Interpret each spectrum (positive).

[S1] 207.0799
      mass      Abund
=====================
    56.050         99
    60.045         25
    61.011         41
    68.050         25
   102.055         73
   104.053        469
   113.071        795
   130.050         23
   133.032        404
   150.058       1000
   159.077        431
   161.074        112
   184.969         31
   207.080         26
Glycyl-dl-methionine, C7H14N2O3S, [M+H]+, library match (level 2). SMILES CSCCC(NC(=O)CN)C(=O)O. tR 1.2 min.
Peak formulas, by exact mass: 207.080: C7H15N2O3S+ (precursor); 161.074: C6H13N2OS+; 159.077: C6H11N2O3+; 150.058: C5H12NO2S+; 133.032: C5H9O2S+; 130.050: C5H8NO3+; 113.071: C5H9N2O+; 104.053: C4H10NS+; 102.055: C4H8NO2+; 68.050: C4H6N+; 61.011: C2H5S+; 60.045: C2H6NO+; 56.050: C3H6N+

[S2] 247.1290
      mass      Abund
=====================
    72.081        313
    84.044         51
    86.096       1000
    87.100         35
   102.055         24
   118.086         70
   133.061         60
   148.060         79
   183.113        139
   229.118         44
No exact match. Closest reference: Leu-Glu, CC(C)CC(N)C(=O)NC(CCC(=O)O)C(=O)O ([M+H]+ 261.1445), shifted by -14.0157 (-CH2). 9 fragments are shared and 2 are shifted. Likely C10H18N2O5, observed as [M+H]+. Suggests one CH2 fewer (demethylated form or lower homolog). The link is tentative. tR 1.2 min.
Peak formulas, by exact mass: 229.118: C10H17N2O4+; 148.060: C5H10NO4+; 133.061: C4H9N2O3+; 118.086: C5H12NO2+; 102.055: C4H8NO2+; 86.096: C5H12N+; 84.044: C4H6NO+; 72.081: C4H10N+

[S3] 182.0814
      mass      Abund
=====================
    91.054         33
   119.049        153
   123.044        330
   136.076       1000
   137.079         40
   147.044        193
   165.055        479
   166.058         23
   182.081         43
C9H11NO3, seen as [M+H]+. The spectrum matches Tyrosine, c1cc(O)ccc1CC(N)C(=O)O (MSI level 2). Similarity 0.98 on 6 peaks. tR 1.2 min.
Peak formulas, by exact mass: 182.081: C9H12NO3+ (precursor); 165.055: C9H9O3+; 147.044: C9H7O2+; 136.076: C8H10NO+; 123.044: C7H7O2+; 119.049: C8H7O+; 91.054: C7H7+

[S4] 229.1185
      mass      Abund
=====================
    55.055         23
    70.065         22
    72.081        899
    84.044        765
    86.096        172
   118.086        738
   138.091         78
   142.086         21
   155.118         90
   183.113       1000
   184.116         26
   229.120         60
Ion formula C10H17N2O4+; adduct and structure open. Likely class: Carboxylic acids and derivatives. tR 1.2 min.
Peak formulas, by exact mass: 229.120: C10H17N2O4+ (precursor); 183.113: C9H15N2O2+; 155.118: C8H15N2O+; 138.091: C8H12NO+; 118.086: C5H12NO2+; 86.096: C5H12N+; 84.044: C4H6NO+; 72.081: C4H10N+

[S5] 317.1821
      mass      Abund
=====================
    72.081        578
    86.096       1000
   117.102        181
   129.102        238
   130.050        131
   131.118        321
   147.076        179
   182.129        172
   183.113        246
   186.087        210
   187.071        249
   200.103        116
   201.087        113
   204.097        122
Ion C13H25N4O5+, likely [M+H]+ of C13H24N4O5; structure open. tR 1.2 min.
Peak formulas, by exact mass: 204.097: C7H14N3O4+; 201.087: C8H13N2O4+; 200.103: C8H14N3O3+; 187.071: C7H11N2O4+; 186.087: C7H12N3O3+; 183.113: C9H15N2O2+; 182.129: C9H16N3O+; 147.076: C5H11N2O3+; 131.118: C6H15N2O+; 130.050: C5H8NO3+; 129.102: C6H13N2O+; 117.102: C5H13N2O+; 86.096: C5H12N+; 72.081: C4H10N+

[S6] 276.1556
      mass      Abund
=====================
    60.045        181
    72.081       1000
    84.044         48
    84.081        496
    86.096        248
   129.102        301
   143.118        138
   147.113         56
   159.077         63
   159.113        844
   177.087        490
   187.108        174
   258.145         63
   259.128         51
Ion C11H22N3O5+, likely [M+H]+ of C11H21N3O5; structure open. tR 1.3 min.
Peak formulas, by exact mass: 258.145: C11H20N3O4+; 187.108: C8H15N2O3+; 177.087: C6H13N2O4+; 159.113: C7H15N2O2+; 159.077: C6H11N2O3+; 147.113: C6H15N2O2+; 143.118: C7H15N2O+; 129.102: C6H13N2O+; 86.096: C5H12N+; 84.081: C5H10N+; 84.044: C4H6NO+; 72.081: C4H10N+; 60.045: C2H6NO+

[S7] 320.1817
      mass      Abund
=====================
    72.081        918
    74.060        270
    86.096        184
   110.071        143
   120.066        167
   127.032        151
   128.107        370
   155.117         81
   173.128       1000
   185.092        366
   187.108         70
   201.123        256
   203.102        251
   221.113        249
Ion C13H26N3O6+, likely [M+H]+ of C13H25N3O6; structure open. tR 1.3 min.
Peak formulas, by exact mass: 221.113: C8H17N2O5+; 203.102: C8H15N2O4+; 201.123: C9H17N2O3+; 187.108: C8H15N2O3+; 185.092: C8H13N2O3+; 173.128: C8H17N2O2+; 155.117: C8H15N2O+; 128.107: C7H14NO+; 120.066: C4H10NO3+; 110.071: C5H8N3+; 86.096: C5H12N+; 74.060: C3H8NO+; 72.081: C4H10N+
Ranked candidates for C13H25N3O6 [M+H]+: 48% Val-Thr-Thr, CC(C)C(N)C(=O)NC(C(=O)NC(C(=O)O)C(C)O)C(C)O; 52% not listed

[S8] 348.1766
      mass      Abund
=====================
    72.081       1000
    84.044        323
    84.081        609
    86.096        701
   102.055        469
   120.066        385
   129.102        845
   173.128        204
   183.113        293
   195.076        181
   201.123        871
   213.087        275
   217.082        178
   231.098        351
Ion C14H26N3O7+, likely [M+H]+ of C14H25N3O7; structure open. Likely class: Polypeptides. tR 1.3 min.
Peak formulas, by exact mass: 231.098: C9H15N2O5+; 217.082: C8H13N2O5+; 213.087: C9H13N2O4+; 201.123: C9H17N2O3+; 183.113: C9H15N2O2+; 173.128: C8H17N2O2+; 129.102: C6H13N2O+; 120.066: C4H10NO3+; 102.055: C4H8NO2+; 86.096: C5H12N+; 84.081: C5H10N+; 84.044: C4H6NO+; 72.081: C4H10N+

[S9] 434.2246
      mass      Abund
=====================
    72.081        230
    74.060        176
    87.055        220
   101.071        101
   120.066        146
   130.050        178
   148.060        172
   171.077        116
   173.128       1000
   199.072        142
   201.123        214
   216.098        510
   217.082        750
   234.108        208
Ion C17H32N5O8+, likely [M+H]+ of C17H31N5O8; structure open. tR 1.3 min.
Peak formulas, by exact mass: 234.108: C8H16N3O5+; 217.082: C8H13N2O5+; 216.098: C8H14N3O4+; 201.123: C9H17N2O3+; 199.072: C8H11N2O4+; 173.128: C8H17N2O2+; 171.077: C7H11N2O3+; 148.060: C5H10NO4+; 130.050: C5H8NO3+; 120.066: C4H10NO3+; 101.071: C4H9N2O+; 87.055: C3H7N2O+; 74.060: C3H8NO+; 72.081: C4H10N+
Ranked candidates for C17H31N5O8 [M+H]+: 17% CC(C)C(NC(=O)C(N)C(C)O)C(=O)NC(CC(N)=O)C(=O)NC(C(=O)O)C(C)O (in silico); 83% not listed

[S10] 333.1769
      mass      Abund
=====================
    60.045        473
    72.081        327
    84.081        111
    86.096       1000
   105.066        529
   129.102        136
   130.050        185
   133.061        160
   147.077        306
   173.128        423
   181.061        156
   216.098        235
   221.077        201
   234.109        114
Ion C13H25N4O6+, likely [M+H]+ of C13H24N4O6; structure open. tR 1.3 min.
Peak formulas, by exact mass: 234.109: C8H16N3O5+; 221.077: C7H13N2O6+; 216.098: C8H14N3O4+; 181.061: C8H9N2O3+; 173.128: C8H17N2O2+; 147.077: C5H11N2O3+; 133.061: C4H9N2O3+; 130.050: C5H8NO3+; 129.102: C6H13N2O+; 105.066: C3H9N2O2+; 86.096: C5H12N+; 84.081: C5H10N+; 72.081: C4H10N+; 60.045: C2H6NO+

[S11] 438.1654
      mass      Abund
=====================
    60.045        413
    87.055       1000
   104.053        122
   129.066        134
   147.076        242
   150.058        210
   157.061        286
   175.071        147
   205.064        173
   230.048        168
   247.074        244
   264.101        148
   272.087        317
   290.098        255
Ion C15H28N5O8S+, likely [M+H]+ of C15H27N5O8S; structure open. Likely class: Polypeptides. tR 1.3 min.
Peak formulas, by exact mass: 290.098: C10H16N3O7+; 272.087: C10H14N3O6+; 264.101: C9H18N3O4S+; 247.074: C9H15N2O4S+; 230.048: C9H12NO4S+; 175.071: C6H11N2O4+; 157.061: C6H9N2O3+; 150.058: C5H12NO2S+; 147.076: C5H11N2O3+; 129.066: C5H9N2O2+; 104.053: C4H10NS+; 87.055: C3H7N2O+; 60.045: C2H6NO+
Ranked candidates for C15H27N5O8S [M+H]+: 20% CSCCC(NC(=O)C(CC(N)=O)NC(=O)C(CO)NC(=O)C(N)CO)C(=O)O (in silico); 80% not listed

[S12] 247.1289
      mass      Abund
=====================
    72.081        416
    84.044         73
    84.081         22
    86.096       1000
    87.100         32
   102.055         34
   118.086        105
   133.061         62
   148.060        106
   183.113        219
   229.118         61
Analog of Leu-Glu (CC(C)CC(N)C(=O)NC(CCC(=O)O)C(=O)O); mass difference -14.0157, -CH2. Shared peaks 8, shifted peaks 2. Formula C10H18N2O5, [M+H]+. The formula is firmer than the structure. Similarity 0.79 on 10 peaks. tR 1.3 min.
Peak formulas, by exact mass: 229.118: C10H17N2O4+; 148.060: C5H10NO4+; 133.061: C4H9N2O3+; 118.086: C5H12NO2+; 102.055: C4H8NO2+; 86.096: C5H12N+; 84.081: C5H10N+; 84.044: C4H6NO+; 72.081: C4H10N+

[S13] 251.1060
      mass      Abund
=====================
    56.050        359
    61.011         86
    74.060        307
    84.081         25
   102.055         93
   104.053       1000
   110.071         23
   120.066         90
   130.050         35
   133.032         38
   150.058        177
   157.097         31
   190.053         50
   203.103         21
Formula C9H18N2O4S, ion [M+H]+. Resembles Thr-Met (NC(C(=O)NC(CCSC)C(=O)O)C(C)O) but not peak for peak; possibly an isomer. tR 1.3 min.
Peak formulas, by exact mass: 203.103: C8H15N2O4+; 190.053: C7H12NO3S+; 157.097: C7H13N2O2+; 150.058: C5H12NO2S+; 133.032: C5H9O2S+; 130.050: C5H8NO3+; 104.053: C4H10NS+; 102.055: C4H8NO2+; 84.081: C5H10N+; 74.060: C3H8NO+; 61.011: C2H5S+; 56.050: C3H6N+

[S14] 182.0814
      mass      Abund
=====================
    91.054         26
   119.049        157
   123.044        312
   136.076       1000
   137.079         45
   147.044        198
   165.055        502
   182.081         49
[M+H]+ of Tyrosine (C9H11NO3); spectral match. NC(Cc1ccc(O)cc1)C(=O)O. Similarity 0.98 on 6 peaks. tR 1.3 min.
Peak formulas, by exact mass: 182.081: C9H12NO3+ (precursor); 165.055: C9H9O3+; 147.044: C9H7O2+; 136.076: C8H10NO+; 123.044: C7H7O2+; 119.049: C8H7O+; 91.054: C7H7+

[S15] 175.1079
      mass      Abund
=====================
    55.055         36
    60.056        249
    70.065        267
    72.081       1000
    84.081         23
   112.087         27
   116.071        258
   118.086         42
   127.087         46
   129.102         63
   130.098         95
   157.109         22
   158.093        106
Ion C7H15N2O3+, likely [M+H]+ of C7H14N2O3; structure open. Likely class: Carboxylic acids and derivatives. tR 1.3 min.
Peak formulas, by exact mass: 129.102: C6H13N2O+; 127.087: C6H11N2O+; 118.086: C5H12NO2+; 116.071: C5H10NO2+; 72.081: C4H10N+; 70.065: C4H8N+
Ranked candidates for C7H14N2O3 [M+H]+: 50% Gly-Val, CC(C)C(NC(=O)CN)C(=O)O; 50% not listed

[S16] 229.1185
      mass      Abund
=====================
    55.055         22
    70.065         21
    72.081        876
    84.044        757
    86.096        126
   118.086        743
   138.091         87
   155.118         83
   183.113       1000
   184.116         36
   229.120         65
Ion formula C10H17N2O4+; adduct and structure open. tR 1.3 min.
Peak formulas, by exact mass: 229.120: C10H17N2O4+ (precursor); 183.113: C9H15N2O2+; 155.118: C8H15N2O+; 138.091: C8H12NO+; 118.086: C5H12NO2+; 86.096: C5H12N+; 84.044: C4H6NO+; 72.081: C4H10N+
Ranked candidates for C10H16N2O4 [M+H]+: 29% Pyroglutamylvaline, CC(C)C(NC(=O)C1CCC(=O)N1)C(=O)O; 7% 3-(3,6-dioxo-5-propan-2-ylpiperazin-2-yl)propanoic acid, CC(C)C1NC(=O)C(CCC(=O)O)NC1=O; 64% not listed

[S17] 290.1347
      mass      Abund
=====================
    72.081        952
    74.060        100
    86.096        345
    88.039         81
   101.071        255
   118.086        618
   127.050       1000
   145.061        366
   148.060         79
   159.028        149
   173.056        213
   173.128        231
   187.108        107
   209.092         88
Ion C11H20N3O6+, likely [M+H]+ of C11H19N3O6; structure open. tR 1.3 min.
Peak formulas, by exact mass: 209.092: C10H13N2O3+; 187.108: C8H15N2O3+; 173.128: C8H17N2O2+; 173.056: C6H9N2O4+; 148.060: C5H10NO4+; 145.061: C5H9N2O3+; 127.050: C5H7N2O2+; 118.086: C5H12NO2+; 101.071: C4H9N2O+; 88.039: C3H6NO2+; 86.096: C5H12N+; 74.060: C3H8NO+; 72.081: C4H10N+
Ranked candidates for C11H19N3O6 [M+H]+: 47% Gly-Asp-Val, CC(C)C(NC(=O)C(CC(=O)O)NC(=O)CN)C(=O)O; 53% not listed

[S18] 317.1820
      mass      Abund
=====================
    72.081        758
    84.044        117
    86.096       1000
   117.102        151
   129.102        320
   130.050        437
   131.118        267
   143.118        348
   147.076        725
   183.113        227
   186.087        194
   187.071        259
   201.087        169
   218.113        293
Ion C13H25N4O5+, likely [M+H]+ of C13H24N4O5; structure open. tR 1.3 min.
Peak formulas, by exact mass: 218.113: C8H16N3O4+; 201.087: C8H13N2O4+; 187.071: C7H11N2O4+; 186.087: C7H12N3O3+; 183.113: C9H15N2O2+; 147.076: C5H11N2O3+; 143.118: C7H15N2O+; 131.118: C6H15N2O+; 130.050: C5H8NO3+; 129.102: C6H13N2O+; 117.102: C5H13N2O+; 86.096: C5H12N+; 84.044: C4H6NO+; 72.081: C4H10N+

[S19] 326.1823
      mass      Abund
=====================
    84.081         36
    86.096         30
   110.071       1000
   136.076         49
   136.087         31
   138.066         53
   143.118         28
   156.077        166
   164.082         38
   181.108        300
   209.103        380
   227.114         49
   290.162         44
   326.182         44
Ion C14H24N5O4+, likely [M+H]+ of C14H23N5O4; structure open. Likely class: Polypeptides. tR 1.4 min.
Peak formulas, by exact mass: 326.182: C14H24N5O4+ (precursor); 290.162: C14H20N5O2+; 227.114: C9H15N4O3+; 209.103: C9H13N4O2+; 181.108: C8H13N4O+; 156.077: C6H10N3O2+; 138.066: C6H8N3O+; 136.076: C8H10NO+; 110.071: C5H8N3+
Ranked candidates for C14H23N5O4 [M+H]+: 45% CC(NC(=O)C(N)Cc1cnc[nH]1)C(=O)NC(C(=O)O)C(C)C; 55% not listed

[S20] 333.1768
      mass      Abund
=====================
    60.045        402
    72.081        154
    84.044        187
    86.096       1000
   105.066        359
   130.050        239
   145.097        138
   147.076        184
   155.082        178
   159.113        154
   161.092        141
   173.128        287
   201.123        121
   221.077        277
Ion C13H25N4O6+, likely [M+H]+ of C13H24N4O6; structure open. tR 1.4 min.
Peak formulas, by exact mass: 221.077: C7H13N2O6+; 201.123: C9H17N2O3+; 173.128: C8H17N2O2+; 161.092: C6H13N2O3+; 159.113: C7H15N2O2+; 155.082: C7H11N2O2+; 147.076: C5H11N2O3+; 145.097: C6H13N2O2+; 130.050: C5H8NO3+; 105.066: C3H9N2O2+; 86.096: C5H12N+; 84.044: C4H6NO+; 72.081: C4H10N+; 60.045: C2H6NO+

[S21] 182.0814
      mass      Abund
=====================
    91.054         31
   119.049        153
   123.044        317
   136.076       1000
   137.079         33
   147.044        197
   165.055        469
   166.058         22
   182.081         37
Level 2: Tyrosine | C9H11NO3 | [M+H]+ | NC(Cc1ccc(O)cc1)C(=O)O. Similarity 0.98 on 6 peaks. tR 1.4 min.
Peak formulas, by exact mass: 182.081: C9H12NO3+ (precursor); 165.055: C9H9O3+; 147.044: C9H7O2+; 136.076: C8H10NO+; 123.044: C7H7O2+; 119.049: C8H7O+; 91.054: C7H7+

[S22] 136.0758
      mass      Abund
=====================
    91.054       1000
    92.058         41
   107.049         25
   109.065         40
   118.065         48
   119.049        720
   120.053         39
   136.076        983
Ion formula C8H10NO+; adduct and structure open. Possibly formed in the source. tR 1.4 min.
Peak formulas, by exact mass: 136.076: C8H10NO+ (precursor); 119.049: C8H7O+; 118.065: C8H8N+; 109.065: C7H9O+; 91.054: C7H7+

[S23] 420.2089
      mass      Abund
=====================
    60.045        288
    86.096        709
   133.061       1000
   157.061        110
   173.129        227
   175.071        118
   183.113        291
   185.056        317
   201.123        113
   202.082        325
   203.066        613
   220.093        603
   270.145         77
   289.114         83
Ion C16H30N5O8+, likely [M+H]+ of C16H29N5O8; structure open. tR 1.4 min.
Peak formulas, by exact mass: 289.114: C10H17N4O6+; 270.145: C12H20N3O4+; 220.093: C7H14N3O5+; 203.066: C7H11N2O5+; 202.082: C7H12N3O4+; 201.123: C9H17N2O3+; 185.056: C7H9N2O4+; 183.113: C9H15N2O2+; 175.071: C6H11N2O4+; 173.129: C8H17N2O2+; 157.061: C6H9N2O3+; 133.061: C4H9N2O3+; 86.096: C5H12N+; 60.045: C2H6NO+
Ranked candidates for C16H29N5O8 [M+H]+: 15% CC(C)CC(N)C(=O)NC(CO)C(=O)NC(CO)C(=O)NC(CC(N)=O)C(=O)O (in silico); 3% CCC(C)C(N)C(=O)NC(CO)C(=O)NC(CO)C(=O)NC(CC(N)=O)C(=O)O (in silico); 82% not listed

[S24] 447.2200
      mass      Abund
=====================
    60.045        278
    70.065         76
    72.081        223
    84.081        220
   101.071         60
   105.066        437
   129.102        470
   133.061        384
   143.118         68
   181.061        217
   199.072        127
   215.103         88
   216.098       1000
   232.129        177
Ion C17H31N6O8+, likely [M+H]+ of C17H30N6O8; structure open. tR 1.4 min.
Peak formulas, by exact mass: 232.129: C9H18N3O4+; 216.098: C8H14N3O4+; 215.103: C9H15N2O4+; 199.072: C8H11N2O4+; 181.061: C8H9N2O3+; 143.118: C7H15N2O+; 133.061: C4H9N2O3+; 129.102: C6H13N2O+; 105.066: C3H9N2O2+; 101.071: C4H9N2O+; 84.081: C5H10N+; 72.081: C4H10N+; 70.065: C4H8N+; 60.045: C2H6NO+
Ranked candidates for C17H30N6O8 [M+H]+: 14% CC(C)C(NC(=O)C(CCC(N)=O)NC(=O)C(N)CO)C(=O)NC(CC(N)=O)C(=O)O (in silico); 86% not listed

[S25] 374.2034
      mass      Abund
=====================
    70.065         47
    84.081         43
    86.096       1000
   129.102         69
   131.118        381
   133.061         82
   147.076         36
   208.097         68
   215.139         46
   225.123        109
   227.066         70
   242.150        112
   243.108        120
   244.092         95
Ion C15H28N5O6+, likely [M+H]+ of C15H27N5O6; structure open. Likely class: Polypeptides. tR 1.4 min.
Peak formulas, by exact mass: 244.092: C9H14N3O5+; 243.108: C9H15N4O4+; 242.150: C11H20N3O3+; 227.066: C9H11N2O5+; 225.123: C11H17N2O3+; 215.139: C10H19N2O3+; 208.097: C11H14NO3+; 133.061: C4H9N2O3+; 131.118: C6H15N2O+; 129.102: C6H13N2O+; 86.096: C5H12N+; 84.081: C5H10N+; 70.065: C4H8N+

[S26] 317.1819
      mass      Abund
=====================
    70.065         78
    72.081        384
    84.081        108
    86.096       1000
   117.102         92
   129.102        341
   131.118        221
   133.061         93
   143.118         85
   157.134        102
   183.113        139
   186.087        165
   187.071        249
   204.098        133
Ion C13H25N4O5+, likely [M+H]+ of C13H24N4O5; structure open. tR 1.4 min.
Peak formulas, by exact mass: 204.098: C7H14N3O4+; 187.071: C7H11N2O4+; 186.087: C7H12N3O3+; 183.113: C9H15N2O2+; 157.134: C8H17N2O+; 143.118: C7H15N2O+; 133.061: C4H9N2O3+; 131.118: C6H15N2O+; 129.102: C6H13N2O+; 117.102: C5H13N2O+; 86.096: C5H12N+; 84.081: C5H10N+; 72.081: C4H10N+; 70.065: C4H8N+

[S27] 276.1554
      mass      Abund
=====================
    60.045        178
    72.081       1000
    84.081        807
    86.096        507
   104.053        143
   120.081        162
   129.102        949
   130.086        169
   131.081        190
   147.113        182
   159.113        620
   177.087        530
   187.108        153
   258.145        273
Ion C11H22N3O5+, likely [M+H]+ of C11H21N3O5; structure open. tR 1.5 min.
Peak formulas, by exact mass: 258.145: C11H20N3O4+; 187.108: C8H15N2O3+; 177.087: C6H13N2O4+; 159.113: C7H15N2O2+; 147.113: C6H15N2O2+; 131.081: C5H11N2O2+; 130.086: C6H12NO2+; 129.102: C6H13N2O+; 120.081: C8H10N+; 86.096: C5H12N+; 84.081: C5H10N+; 72.081: C4H10N+; 60.045: C2H6NO+

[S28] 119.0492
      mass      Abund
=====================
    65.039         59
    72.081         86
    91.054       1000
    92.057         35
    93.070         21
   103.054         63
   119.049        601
Ion formula C8H7O+; adduct and structure open. Possibly formed in the source. tR 1.5 min.
Peak formulas, by exact mass: 119.049: C8H7O+ (precursor); 91.054: C7H7+; 65.039: C5H5+

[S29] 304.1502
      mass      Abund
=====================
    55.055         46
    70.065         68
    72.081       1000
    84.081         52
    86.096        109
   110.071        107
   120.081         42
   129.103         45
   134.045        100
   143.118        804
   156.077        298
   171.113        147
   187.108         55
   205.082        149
Ion C12H22N3O6+, likely [M+H]+ of C12H21N3O6; structure open. tR 1.5 min.
Peak formulas, by exact mass: 205.082: C7H13N2O5+; 187.108: C8H15N2O3+; 171.113: C8H15N2O2+; 156.077: C6H10N3O2+; 143.118: C7H15N2O+; 134.045: C4H8NO4+; 129.103: C6H13N2O+; 120.081: C8H10N+; 110.071: C5H8N3+; 86.096: C5H12N+; 84.081: C5H10N+; 72.081: C4H10N+; 70.065: C4H8N+; 55.055: C4H7+
Ranked candidates for C12H21N3O6 [M+H]+: 35% Val-Ala-Asp, CC(NC(=O)C(N)C(C)C)C(=O)NC(CC(=O)O)C(=O)O; 65% not listed

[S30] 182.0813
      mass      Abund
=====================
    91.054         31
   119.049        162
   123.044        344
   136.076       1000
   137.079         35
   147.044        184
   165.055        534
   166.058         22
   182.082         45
C9H11NO3, seen as [M+H]+. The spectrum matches Tyrosine, NC(Cc1ccc(O)cc1)C(=O)O (MSI level 2). No standard was run, so an isomer is possible. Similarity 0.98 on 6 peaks. tR 1.5 min.
Peak formulas, by exact mass: 182.082: C9H12NO3+ (precursor); 165.055: C9H9O3+; 147.044: C9H7O2+; 136.076: C8H10NO+; 123.044: C7H7O2+; 119.049: C8H7O+; 91.054: C7H7+

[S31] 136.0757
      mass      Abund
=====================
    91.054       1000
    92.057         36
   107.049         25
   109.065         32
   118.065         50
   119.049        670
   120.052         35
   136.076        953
Ion formula C8H10NO+; adduct and structure open. Possibly formed in the source. tR 1.5 min.
Peak formulas, by exact mass: 136.076: C8H10NO+ (precursor); 119.049: C8H7O+; 118.065: C8H8N+; 91.054: C7H7+

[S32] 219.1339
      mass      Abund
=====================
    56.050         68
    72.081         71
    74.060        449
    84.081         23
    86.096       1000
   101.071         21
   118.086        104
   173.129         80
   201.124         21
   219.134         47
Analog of Thr-Ile (CCC(C)C(NC(=O)C(N)C(C)O)C(=O)O); mass difference -14.0157, -CH2. 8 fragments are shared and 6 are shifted. So [M+H]+ of C9H18N2O4. Probably one CH2 fewer (demethylated form or lower homolog); the site is not known. Treat the relationship as a lead only. tR 1.5 min.
Peak formulas, by exact mass: 219.134: C9H19N2O4+ (precursor); 201.124: C9H17N2O3+; 173.129: C8H17N2O2+; 118.086: C5H12NO2+; 101.071: C4H9N2O+; 86.096: C5H12N+; 84.081: C5H10N+; 74.060: C3H8NO+; 72.081: C4H10N+; 56.050: C3H6N+

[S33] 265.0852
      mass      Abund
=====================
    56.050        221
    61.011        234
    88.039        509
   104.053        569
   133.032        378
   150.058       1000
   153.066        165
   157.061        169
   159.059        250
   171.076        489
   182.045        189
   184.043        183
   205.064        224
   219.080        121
Ion C9H17N2O5S+, likely [M+H]+ of C9H16N2O5S; structure open. Likely class: Carboxylic acids and derivatives. tR 1.6 min.
Peak formulas, by exact mass: 219.080: C8H15N2O3S+; 205.064: C7H13N2O3S+; 184.043: C8H10NO2S+; 182.045: C8H8NO4+; 171.076: C7H11N2O3+; 159.059: C6H11N2OS+; 157.061: C6H9N2O3+; 153.066: C7H9N2O2+; 150.058: C5H12NO2S+; 133.032: C5H9O2S+; 104.053: C4H10NS+; 88.039: C3H6NO2+; 61.011: C2H5S+; 56.050: C3H6N+
Ranked candidates for C9H16N2O5S [M+H]+: 47% Asp-Met, CSCCC(NC(=O)C(N)CC(=O)O)C(=O)O; 53% not listed

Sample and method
Study organism: Mammalia
Mass spectrometer: Q Exactive
Extract: 50% methanol
Material: in vitro digested food
Method: LC-MS/MS, Q Exactive, DDA
Project: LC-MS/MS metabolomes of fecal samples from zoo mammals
